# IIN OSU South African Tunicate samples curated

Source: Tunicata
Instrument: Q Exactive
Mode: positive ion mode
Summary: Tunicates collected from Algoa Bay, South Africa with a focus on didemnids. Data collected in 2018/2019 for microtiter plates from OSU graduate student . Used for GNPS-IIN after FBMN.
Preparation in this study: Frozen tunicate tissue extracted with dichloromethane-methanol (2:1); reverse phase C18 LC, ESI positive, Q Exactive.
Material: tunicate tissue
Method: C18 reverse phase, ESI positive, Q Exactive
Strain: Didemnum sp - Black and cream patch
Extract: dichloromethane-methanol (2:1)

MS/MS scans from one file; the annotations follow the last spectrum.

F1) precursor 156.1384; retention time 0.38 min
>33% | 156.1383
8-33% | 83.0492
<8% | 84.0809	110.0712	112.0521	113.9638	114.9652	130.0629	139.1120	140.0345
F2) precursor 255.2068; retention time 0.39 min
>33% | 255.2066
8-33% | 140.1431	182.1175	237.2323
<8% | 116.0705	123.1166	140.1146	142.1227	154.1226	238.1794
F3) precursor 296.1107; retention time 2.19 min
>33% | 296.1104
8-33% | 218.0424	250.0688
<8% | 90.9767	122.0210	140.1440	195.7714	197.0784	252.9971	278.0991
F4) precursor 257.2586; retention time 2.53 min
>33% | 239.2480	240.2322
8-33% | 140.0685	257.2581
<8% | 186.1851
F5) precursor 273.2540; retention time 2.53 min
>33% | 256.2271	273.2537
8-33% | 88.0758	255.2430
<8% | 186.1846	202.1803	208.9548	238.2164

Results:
F1 (156.1384): Ion formula C9H18NO+; adduct and structure open.
Assigned peaks: 156.1383 C9H18NO+ (precursor); 139.1120 C9H15O+ (NH3 lost); 84.0809 C5H10N+ (C4H8O lost); 83.0492 C5H7O+ (C4H11N lost)
Possible structures for C9H17NO [M+H]+ (probability): Triacetonamine, CC1(C)CC(=O)CC(C)(C)N1: 27%; 8-amino-2-methyloct-2-en-4-one, CC(C)=CC(=O)CCCCN: 13%; 8-amino-3-methyloct-2-en-4-one, CC=C(C)C(=O)CCCCN: 3%; 3-methyl-N-(2-methylpropyl)but-2-enamide, CC(C)=CC(=O)NCC(C)C: 3%; other: 54%
F2 (255.2068): Ion formula C14H27N2O2+; adduct and structure open.
Assigned peaks: 255.2066 C14H27N2O2+ (precursor); 238.1794 C14H24NO2+ (NH3 lost); 182.1175 C10H16NO2+ (C4H11N lost); 154.1226 C9H16NO+ (C5H11NO lost); 142.1227 C8H16NO+ (C6H11NO lost); 140.1431 C9H18N+ (C5H9NO2 lost); 123.1166 C9H15+ (C5H12N2O2 lost); 116.0705 C5H10NO2+ (C9H17N lost)
F3 (296.1107): Ion C12H19NNaO6+, likely [M+Na]+ of C12H19NO6; structure open.
Assigned peaks: 296.1104 C12H19NNaO6+ (precursor); 278.0991 C12H17NNaO5+ (H2O lost); 250.0688 C10H13NNaO5+ (C2H6O lost); 197.0784 C8H14NaO4+ (C4H5NO2 lost); 140.1440 C9H18N+ (C3HNaO6 lost); 122.0210 C4H5NNaO2+ (C8H14O4 lost)
F4 (257.2586): Ion C15H33N2O+, likely [M+H]+ of C15H32N2O; structure open.
Assigned peaks: 257.2581 C15H33N2O+ (precursor); 240.2322 C15H30NO+ (NH3 lost); 239.2480 C15H31N2+ (H2O lost); 186.1851 C11H24NO+ (C4H9N lost)
F5 (273.2540): Ion formula C15H33N2O2+; adduct and structure open.
Assigned peaks: 273.2537 C15H33N2O2+ (precursor); 256.2271 C15H30NO2+ (NH3 lost); 255.2430 C15H31N2O+ (H2O lost); 238.2164 C15H28NO+ (H2O + NH3 lost); 88.0758 C4H10NO+ (C11H23NO lost)
